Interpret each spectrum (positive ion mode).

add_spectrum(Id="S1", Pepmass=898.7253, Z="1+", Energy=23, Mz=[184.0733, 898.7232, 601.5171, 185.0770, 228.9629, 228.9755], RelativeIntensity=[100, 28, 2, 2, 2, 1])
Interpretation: PC 44:2, C52H100NO8P, [M+H]+; phosphatidylcholine by its class-specific fragments. Only the total of carbons and double bonds is known. Retention time: 575 s.
Fragment ions: 184.0733 = C5H15NO4P+; 898.7232 = precursor

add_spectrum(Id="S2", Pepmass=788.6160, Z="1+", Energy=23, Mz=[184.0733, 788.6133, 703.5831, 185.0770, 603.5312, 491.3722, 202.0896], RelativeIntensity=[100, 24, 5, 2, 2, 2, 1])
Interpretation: [M+H]+ of PC 36:1, C44H86NO8P (rule-based lipid annotation). Only the total of carbons and double bonds is known. Retention time: 575 s.
Fragment ions: 184.0733 = C5H15NO4P+; 788.6133 = precursor

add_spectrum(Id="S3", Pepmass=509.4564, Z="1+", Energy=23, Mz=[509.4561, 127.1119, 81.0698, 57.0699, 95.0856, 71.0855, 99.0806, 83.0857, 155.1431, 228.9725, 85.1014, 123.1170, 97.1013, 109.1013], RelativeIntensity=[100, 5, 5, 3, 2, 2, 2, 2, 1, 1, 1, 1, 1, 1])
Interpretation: Tentative composition C32H61O4+. Retention time: 576 s.
Fragment ions: 57.0699 = C4H9+; 71.0855 = C5H11+; 81.0698 = C6H9+; 83.0857 = C6H11+; 85.1014 = C6H13+; 95.0856 = C7H11+; 97.1013 = C7H13+; 99.0806 = C6H11O+; 109.1013 = C8H13+; 123.1170 = C9H15+; 127.1119 = C8H15O+; 155.1431 = C10H19O+; 509.4561 = precursor

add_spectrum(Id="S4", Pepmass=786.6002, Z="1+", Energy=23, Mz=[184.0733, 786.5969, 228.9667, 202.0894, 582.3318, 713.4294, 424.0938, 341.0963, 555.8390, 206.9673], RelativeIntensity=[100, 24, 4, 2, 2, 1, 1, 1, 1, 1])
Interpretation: Fragments are those of a phosphatidylcholine. Mass fits PC 36:2, C44H84NO8P, as [M+H]+. Only the total of carbons and double bonds is known. Retention time: 578 s.
Fragment ions: 184.0733 = C5H15NO4P+; 786.5969 = precursor

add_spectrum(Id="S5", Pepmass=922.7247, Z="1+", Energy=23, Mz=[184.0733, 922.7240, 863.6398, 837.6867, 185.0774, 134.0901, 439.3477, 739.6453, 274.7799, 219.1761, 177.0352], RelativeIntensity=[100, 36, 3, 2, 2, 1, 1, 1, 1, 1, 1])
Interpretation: Fragments are those of a phosphatidylcholine. Mass fits PC 46:4, C54H100NO8P, as [M+H]+. Only the total of carbons and double bonds is known. Retention time: 578 s.
Fragment ions: 184.0733 = C5H15NO4P+; 922.7240 = precursor

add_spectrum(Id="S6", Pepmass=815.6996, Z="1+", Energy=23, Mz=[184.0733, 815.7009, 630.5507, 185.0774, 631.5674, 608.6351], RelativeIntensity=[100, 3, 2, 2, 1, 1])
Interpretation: Fragments are those of a sphingomyelin. Mass fits SM 42:1;O2, C47H95N2O6P, as [M+H]+. Only the total of carbons and double bonds is known. Retention time: 579 s.
Fragment ions: 184.0733 = C5H15NO4P+; 815.7009 = precursor

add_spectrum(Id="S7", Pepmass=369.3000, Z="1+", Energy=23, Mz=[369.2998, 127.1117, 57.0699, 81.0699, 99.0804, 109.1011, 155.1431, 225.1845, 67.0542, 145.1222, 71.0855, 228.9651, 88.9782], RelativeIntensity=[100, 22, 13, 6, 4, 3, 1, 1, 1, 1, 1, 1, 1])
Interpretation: Composition C22H41O4+; not identified further. Class: Fatty Acyls. Confidence 1.00. Retention time: 579 s.
Fragment ions: 57.0699 = C4H9+; 81.0699 = C6H9+; 99.0804 = C6H11O+; 109.1011 = C8H13+; 127.1117 = C8H15O+; 155.1431 = C10H19O+; 225.1845 = C14H25O2+; 369.2998 = precursor

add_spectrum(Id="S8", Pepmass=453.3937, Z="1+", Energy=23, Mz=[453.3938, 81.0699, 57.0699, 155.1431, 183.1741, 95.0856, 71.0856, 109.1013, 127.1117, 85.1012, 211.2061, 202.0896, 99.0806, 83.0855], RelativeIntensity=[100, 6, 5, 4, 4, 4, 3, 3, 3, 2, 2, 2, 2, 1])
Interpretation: Composition C28H53O4+; not identified further. Possibly formed in the source. Confidence 0.94. Retention time: 580 s.
Fragment ions: 57.0699 = C4H9+; 71.0856 = C5H11+; 81.0699 = C6H9+; 83.0855 = C6H11+; 85.1012 = C6H13+; 95.0856 = C7H11+; 99.0806 = C6H11O+; 109.1013 = C8H13+; 127.1117 = C8H15O+; 155.1431 = C10H19O+; 183.1741 = C12H23O+; 211.2061 = C14H27O+; 453.3938 = precursor

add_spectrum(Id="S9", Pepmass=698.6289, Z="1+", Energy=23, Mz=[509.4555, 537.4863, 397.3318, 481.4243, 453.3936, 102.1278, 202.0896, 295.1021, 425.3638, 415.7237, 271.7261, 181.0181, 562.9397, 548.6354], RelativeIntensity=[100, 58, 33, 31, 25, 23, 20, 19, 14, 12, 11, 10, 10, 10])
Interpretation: Composition C42H84NO6+; not identified further. Class: Glycerolipids. Confidence 0.99. Retention time: 581 s.
Fragment ions: 397.3318 = C24H45O4+; 425.3638 = C26H49O4+; 453.3936 = C28H53O4+; 481.4243 = C30H57O4+; 509.4555 = C32H61O4+; 537.4863 = C34H65O4+

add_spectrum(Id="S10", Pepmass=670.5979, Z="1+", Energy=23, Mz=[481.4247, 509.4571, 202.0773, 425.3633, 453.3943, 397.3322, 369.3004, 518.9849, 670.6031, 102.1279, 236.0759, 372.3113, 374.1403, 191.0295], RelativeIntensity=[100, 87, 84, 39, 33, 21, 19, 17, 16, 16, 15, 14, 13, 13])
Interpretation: C40H80NO6+; most likely C40H76O6 as [M+NH4]+. No structure assigned. Class: Glycerolipids. Confidence 0.94. Retention time: 582 s.
Fragment ions: 369.3004 = C22H41O4+; 372.3113 = C21H42NO4+; 397.3322 = C24H45O4+; 425.3633 = C26H49O4+; 453.3943 = C28H53O4+; 481.4247 = C30H57O4+; 509.4571 = C32H61O4+; 670.6031 = precursor

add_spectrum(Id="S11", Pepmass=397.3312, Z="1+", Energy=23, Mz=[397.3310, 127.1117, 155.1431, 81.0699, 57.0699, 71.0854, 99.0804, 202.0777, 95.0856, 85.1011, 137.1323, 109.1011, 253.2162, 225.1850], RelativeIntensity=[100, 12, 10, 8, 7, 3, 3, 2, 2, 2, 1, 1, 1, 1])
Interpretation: Composition C24H45O4+; not identified further. Class: Fatty Acyls. Possibly formed in the source. Confidence 0.99. Retention time: 584 s.
Fragment ions: 57.0699 = C4H9+; 71.0854 = C5H11+; 81.0699 = C6H9+; 85.1011 = C6H13+; 95.0856 = C7H11+; 99.0804 = C6H11O+; 109.1011 = C8H13+; 127.1117 = C8H15O+; 137.1323 = C10H17+; 155.1431 = C10H19O+; 225.1850 = C14H25O2+; 253.2162 = C16H29O2+; 397.3310 = precursor

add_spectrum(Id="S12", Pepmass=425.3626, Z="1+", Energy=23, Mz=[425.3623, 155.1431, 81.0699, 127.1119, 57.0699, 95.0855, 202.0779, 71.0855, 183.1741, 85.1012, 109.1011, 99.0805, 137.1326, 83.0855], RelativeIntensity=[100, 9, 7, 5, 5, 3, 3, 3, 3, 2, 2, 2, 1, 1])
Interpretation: Composition C26H49O4+; not identified further. Possibly formed in the source. Confidence 1.00. Retention time: 584 s.
Fragment ions: 57.0699 = C4H9+; 71.0855 = C5H11+; 81.0699 = C6H9+; 83.0855 = C6H11+; 85.1012 = C6H13+; 95.0855 = C7H11+; 99.0805 = C6H11O+; 109.1011 = C8H13+; 127.1119 = C8H15O+; 137.1326 = C10H17+; 155.1431 = C10H19O+; 183.1741 = C12H23O+; 425.3623 = precursor

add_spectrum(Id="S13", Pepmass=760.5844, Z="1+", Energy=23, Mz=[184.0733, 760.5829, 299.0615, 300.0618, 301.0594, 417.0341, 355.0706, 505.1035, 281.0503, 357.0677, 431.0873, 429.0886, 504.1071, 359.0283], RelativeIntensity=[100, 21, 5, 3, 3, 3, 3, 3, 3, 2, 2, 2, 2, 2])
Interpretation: Fragments are those of a phosphatidylcholine. Mass fits PC 34:1, C42H82NO8P, as [M+H]+. Retention time: 584 s.
Fragment ions: 184.0733 = C5H15NO4P+; 760.5829 = precursor

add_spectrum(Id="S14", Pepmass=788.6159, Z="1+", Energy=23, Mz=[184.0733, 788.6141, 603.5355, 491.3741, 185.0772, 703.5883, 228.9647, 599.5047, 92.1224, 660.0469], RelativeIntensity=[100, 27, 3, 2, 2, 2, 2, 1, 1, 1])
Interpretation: Lipid: PC 36:1 (C44H86NO8P, [M+H]+). Only the total of carbons and double bonds is known. Retention time: 586 s.
Fragment ions: 184.0733 = C5H15NO4P+; 788.6141 = precursor

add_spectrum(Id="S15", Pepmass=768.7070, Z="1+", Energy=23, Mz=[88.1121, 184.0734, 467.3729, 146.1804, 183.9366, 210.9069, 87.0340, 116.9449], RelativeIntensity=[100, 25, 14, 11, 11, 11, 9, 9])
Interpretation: Composition C47H94NO6+; not identified further. Confidence 0.93. Retention time: 589 s.
Fragment ions: 184.0734 = C9H12O4+•

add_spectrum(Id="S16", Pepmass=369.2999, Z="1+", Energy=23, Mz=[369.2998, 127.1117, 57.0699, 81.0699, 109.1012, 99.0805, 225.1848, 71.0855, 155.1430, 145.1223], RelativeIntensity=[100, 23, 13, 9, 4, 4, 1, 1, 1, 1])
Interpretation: Composition C22H41O4+; not identified further. Class: Fatty Acyls. Confidence 1.00. Retention time: 590 s.
Fragment ions: 57.0699 = C4H9+; 71.0855 = C5H11+; 81.0699 = C6H9+; 99.0805 = C6H11O+; 109.1012 = C8H13+; 127.1117 = C8H15O+; 155.1430 = C10H19O+; 225.1848 = C14H25O2+; 369.2998 = precursor

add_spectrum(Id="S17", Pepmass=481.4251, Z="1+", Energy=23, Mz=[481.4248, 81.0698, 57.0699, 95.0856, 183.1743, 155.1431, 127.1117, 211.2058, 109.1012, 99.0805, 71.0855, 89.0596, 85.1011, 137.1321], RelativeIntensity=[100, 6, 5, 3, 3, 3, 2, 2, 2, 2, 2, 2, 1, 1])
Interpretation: Composition C30H57O4+; not identified further. Class: Glycerolipids. Possibly formed in the source. Confidence 0.99. Retention time: 590 s.
Fragment ions: 57.0699 = C4H9+; 71.0855 = C5H11+; 81.0698 = C6H9+; 85.1011 = C6H13+; 95.0856 = C7H11+; 99.0805 = C6H11O+; 109.1012 = C8H13+; 127.1117 = C8H15O+; 137.1321 = C10H17+; 155.1431 = C10H19O+; 183.1743 = C12H23O+; 211.2058 = C14H27O+; 481.4248 = precursor

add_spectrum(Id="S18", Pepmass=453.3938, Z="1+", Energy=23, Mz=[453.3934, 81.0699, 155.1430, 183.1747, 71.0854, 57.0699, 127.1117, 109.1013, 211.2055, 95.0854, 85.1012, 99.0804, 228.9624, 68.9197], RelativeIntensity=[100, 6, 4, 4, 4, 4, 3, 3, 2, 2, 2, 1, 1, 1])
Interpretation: Composition C28H53O4+; not identified further. Possibly formed in the source. Confidence 0.94. Retention time: 591 s.
Fragment ions: 57.0699 = C4H9+; 71.0854 = C5H11+; 81.0699 = C6H9+; 85.1012 = C6H13+; 95.0854 = C7H11+; 99.0804 = C6H11O+; 109.1013 = C8H13+; 127.1117 = C8H15O+; 155.1430 = C10H19O+; 183.1747 = C12H23O+; 211.2055 = C14H27O+; 453.3934 = precursor

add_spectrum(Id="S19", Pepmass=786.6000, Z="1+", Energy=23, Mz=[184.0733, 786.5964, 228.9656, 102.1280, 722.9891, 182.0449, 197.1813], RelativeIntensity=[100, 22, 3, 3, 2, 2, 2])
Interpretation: Fragments are those of a phosphatidylcholine. Mass fits PC 36:2, C44H84NO8P, as [M+H]+. Only the total of carbons and double bonds is known. Retention time: 592 s.
Fragment ions: 184.0733 = C5H15NO4P+; 786.5964 = precursor

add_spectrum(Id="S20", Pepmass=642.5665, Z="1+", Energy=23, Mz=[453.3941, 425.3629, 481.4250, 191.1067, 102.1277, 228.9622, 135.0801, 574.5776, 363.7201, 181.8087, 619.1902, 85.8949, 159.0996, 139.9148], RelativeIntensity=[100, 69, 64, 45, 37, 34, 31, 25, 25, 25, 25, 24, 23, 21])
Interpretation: Composition C38H76NO6+; not identified further. Class: Glycerolipids. Confidence 1.00. Retention time: 594 s.
Fragment ions: 135.0801 = C9H11O+; 191.1067 = C12H15O2+; 425.3629 = C26H49O4+; 453.3941 = C28H53O4+; 481.4250 = C30H57O4+

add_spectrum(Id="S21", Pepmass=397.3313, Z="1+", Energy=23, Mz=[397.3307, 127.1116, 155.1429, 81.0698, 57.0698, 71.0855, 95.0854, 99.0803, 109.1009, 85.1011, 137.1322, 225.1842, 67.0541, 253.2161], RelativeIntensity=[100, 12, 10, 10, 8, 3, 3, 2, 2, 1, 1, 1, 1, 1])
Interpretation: Composition C24H45O4+; not identified further. Class: Fatty Acyls. Confidence 0.99. Retention time: 594 s.
Fragment ions: 57.0698 = C4H9+; 67.0541 = C5H7+; 71.0855 = C5H11+; 81.0698 = C6H9+; 85.1011 = C6H13+; 95.0854 = C7H11+; 99.0803 = C6H11O+; 109.1009 = C8H13+; 127.1116 = C8H15O+; 137.1322 = C10H17+; 155.1429 = C10H19O+; 225.1842 = C14H25O2+; 253.2161 = C16H29O2+; 397.3307 = precursor

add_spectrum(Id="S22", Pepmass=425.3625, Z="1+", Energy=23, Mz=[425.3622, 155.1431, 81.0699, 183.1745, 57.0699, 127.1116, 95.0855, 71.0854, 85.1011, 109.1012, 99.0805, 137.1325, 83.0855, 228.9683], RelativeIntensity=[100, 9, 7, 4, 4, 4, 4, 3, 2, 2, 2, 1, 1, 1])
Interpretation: Composition C26H49O4+; not identified further. Possibly formed in the source. Confidence 1.00. Retention time: 594 s.
Fragment ions: 57.0699 = C4H9+; 71.0854 = C5H11+; 81.0699 = C6H9+; 83.0855 = C6H11+; 85.1011 = C6H13+; 95.0855 = C7H11+; 99.0805 = C6H11O+; 109.1012 = C8H13+; 127.1116 = C8H15O+; 137.1325 = C10H17+; 155.1431 = C10H19O+; 183.1745 = C12H23O+; 425.3622 = precursor

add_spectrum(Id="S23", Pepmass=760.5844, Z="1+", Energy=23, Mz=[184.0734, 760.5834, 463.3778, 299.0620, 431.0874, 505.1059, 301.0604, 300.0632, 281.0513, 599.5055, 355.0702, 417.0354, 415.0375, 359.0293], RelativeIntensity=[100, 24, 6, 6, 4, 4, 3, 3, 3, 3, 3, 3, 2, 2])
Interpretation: Level 3: PC 34:1 | C42H82NO8P | [M+H]+. Only the total of carbons and double bonds is known. Retention time: 595 s.
Fragment ions: 184.0734 = C5H15NO4P+; 463.3778 = C29H51O4+; 760.5834 = precursor

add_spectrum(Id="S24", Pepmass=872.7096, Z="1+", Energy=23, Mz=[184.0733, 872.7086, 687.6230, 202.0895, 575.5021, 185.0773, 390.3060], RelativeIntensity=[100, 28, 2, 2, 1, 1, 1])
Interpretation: Level 3: PC 42:1 | C50H98NO8P | [M+H]+. Retention time: 595 s.
Fragment ions: 184.0733 = C5H15NO4P+; 872.7086 = precursor

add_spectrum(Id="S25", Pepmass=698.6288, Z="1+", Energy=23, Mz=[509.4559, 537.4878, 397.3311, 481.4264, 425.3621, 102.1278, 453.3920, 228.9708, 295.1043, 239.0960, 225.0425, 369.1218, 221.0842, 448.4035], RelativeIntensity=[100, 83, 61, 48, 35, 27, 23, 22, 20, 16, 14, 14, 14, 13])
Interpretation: Composition C42H84NO6+; not identified further. Class: Glycerolipids. Confidence 0.99. Retention time: 597 s.
Fragment ions: 397.3311 = C24H45O4+; 425.3621 = C26H49O4+; 481.4264 = C30H57O4+; 509.4559 = C32H61O4+; 537.4878 = C34H65O4+

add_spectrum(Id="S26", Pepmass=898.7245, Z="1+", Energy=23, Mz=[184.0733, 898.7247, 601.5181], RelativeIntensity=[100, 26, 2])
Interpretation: C52H101NO8P+; most likely C52H100NO8P as [M+H]+. No structure assigned. Class: Glycerophospholipids. Confidence 0.97. Retention time: 597 s.
Fragment ions: 184.0733 = C5H15NO4P+; 898.7247 = precursor

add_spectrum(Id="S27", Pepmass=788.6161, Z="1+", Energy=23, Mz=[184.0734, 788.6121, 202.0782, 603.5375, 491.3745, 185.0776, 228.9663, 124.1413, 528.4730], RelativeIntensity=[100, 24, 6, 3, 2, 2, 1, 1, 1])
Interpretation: Fragments are those of a phosphatidylcholine. Mass fits PC 36:1, C44H86NO8P, as [M+H]+. Only the total of carbons and double bonds is known. Retention time: 598 s.
Fragment ions: 184.0734 = C5H15NO4P+; 788.6121 = precursor

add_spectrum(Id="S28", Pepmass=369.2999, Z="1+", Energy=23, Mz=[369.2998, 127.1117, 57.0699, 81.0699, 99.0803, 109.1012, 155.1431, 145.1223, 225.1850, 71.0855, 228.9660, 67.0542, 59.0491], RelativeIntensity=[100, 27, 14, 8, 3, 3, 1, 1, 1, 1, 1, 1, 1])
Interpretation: Composition C22H41O4+; not identified further. Class: Fatty Acyls. Confidence 1.00. Retention time: 602 s.
Fragment ions: 57.0699 = C4H9+; 81.0699 = C6H9+; 99.0803 = C6H11O+; 109.1012 = C8H13+; 127.1117 = C8H15O+; 145.1223 = C8H17O2+; 155.1431 = C10H19O+; 225.1850 = C14H25O2+; 369.2998 = precursor

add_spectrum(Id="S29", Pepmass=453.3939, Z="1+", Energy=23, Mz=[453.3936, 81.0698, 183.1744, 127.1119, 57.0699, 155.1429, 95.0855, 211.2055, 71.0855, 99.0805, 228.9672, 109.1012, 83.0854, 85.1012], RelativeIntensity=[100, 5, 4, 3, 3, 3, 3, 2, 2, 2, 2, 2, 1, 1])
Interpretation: Composition C28H53O4+; not identified further. Possibly formed in the source. Confidence 0.94. Retention time: 602 s.
Fragment ions: 57.0699 = C4H9+; 71.0855 = C5H11+; 81.0698 = C6H9+; 83.0854 = C6H11+; 85.1012 = C6H13+; 95.0855 = C7H11+; 99.0805 = C6H11O+; 109.1012 = C8H13+; 127.1119 = C8H15O+; 155.1429 = C10H19O+; 183.1744 = C12H23O+; 211.2055 = C14H27O+; 453.3936 = precursor

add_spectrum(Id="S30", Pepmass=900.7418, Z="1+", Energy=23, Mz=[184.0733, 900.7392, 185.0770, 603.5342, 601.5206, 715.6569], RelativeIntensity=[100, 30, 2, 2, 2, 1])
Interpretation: [M+H]+ of PC 44:1, C52H102NO8P (rule-based lipid annotation). Only the total of carbons and double bonds is known. Retention time: 603 s.
Fragment ions: 184.0733 = C5H15NO4P+; 900.7392 = precursor

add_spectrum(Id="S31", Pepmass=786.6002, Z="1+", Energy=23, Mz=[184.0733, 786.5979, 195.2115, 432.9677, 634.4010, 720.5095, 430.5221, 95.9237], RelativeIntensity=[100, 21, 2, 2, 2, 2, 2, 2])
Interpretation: PC 36:2, C44H84NO8P, [M+H]+; phosphatidylcholine by its class-specific fragments. Sum composition; the individual chains are not resolved. Retention time: 604 s.
Fragment ions: 184.0733 = C5H15NO4P+; 786.5979 = precursor

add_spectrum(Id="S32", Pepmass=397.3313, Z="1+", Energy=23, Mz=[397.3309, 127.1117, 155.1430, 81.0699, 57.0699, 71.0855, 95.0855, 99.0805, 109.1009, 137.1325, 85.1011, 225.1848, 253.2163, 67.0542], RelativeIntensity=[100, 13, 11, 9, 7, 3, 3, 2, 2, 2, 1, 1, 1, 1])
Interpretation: Composition C24H45O4+; not identified further. Class: Fatty Acyls. Confidence 0.99. Retention time: 605 s.
Fragment ions: 57.0699 = C4H9+; 67.0542 = C5H7+; 71.0855 = C5H11+; 81.0699 = C6H9+; 85.1011 = C6H13+; 95.0855 = C7H11+; 99.0805 = C6H11O+; 109.1009 = C8H13+; 127.1117 = C8H15O+; 137.1325 = C10H17+; 155.1430 = C10H19O+; 225.1848 = C14H25O2+; 253.2163 = C16H29O2+; 397.3309 = precursor

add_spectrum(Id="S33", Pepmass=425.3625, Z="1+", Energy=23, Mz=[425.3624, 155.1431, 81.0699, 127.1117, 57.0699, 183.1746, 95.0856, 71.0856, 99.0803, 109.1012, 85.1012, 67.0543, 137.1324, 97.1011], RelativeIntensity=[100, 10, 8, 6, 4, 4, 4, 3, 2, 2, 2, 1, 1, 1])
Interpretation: Composition C26H49O4+; not identified further. Possibly formed in the source. Confidence 1.00. Retention time: 605 s.
Fragment ions: 57.0699 = C4H9+; 67.0543 = C5H7+; 71.0856 = C5H11+; 81.0699 = C6H9+; 85.1012 = C6H13+; 95.0856 = C7H11+; 97.1011 = C7H13+; 99.0803 = C6H11O+; 109.1012 = C8H13+; 127.1117 = C8H15O+; 137.1324 = C10H17+; 155.1431 = C10H19O+; 183.1746 = C12H23O+; 425.3624 = precursor

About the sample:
Organism: Homo sapiens
Mass spectrometer: Thermo Orbitrap Exploris 240
Material: cultured fibroblast cells
Treatment: HCMV infection (TB40/E-GFP)
Strain: HFF-hTERT fibroblasts
Time: 72 hours post infection
Sample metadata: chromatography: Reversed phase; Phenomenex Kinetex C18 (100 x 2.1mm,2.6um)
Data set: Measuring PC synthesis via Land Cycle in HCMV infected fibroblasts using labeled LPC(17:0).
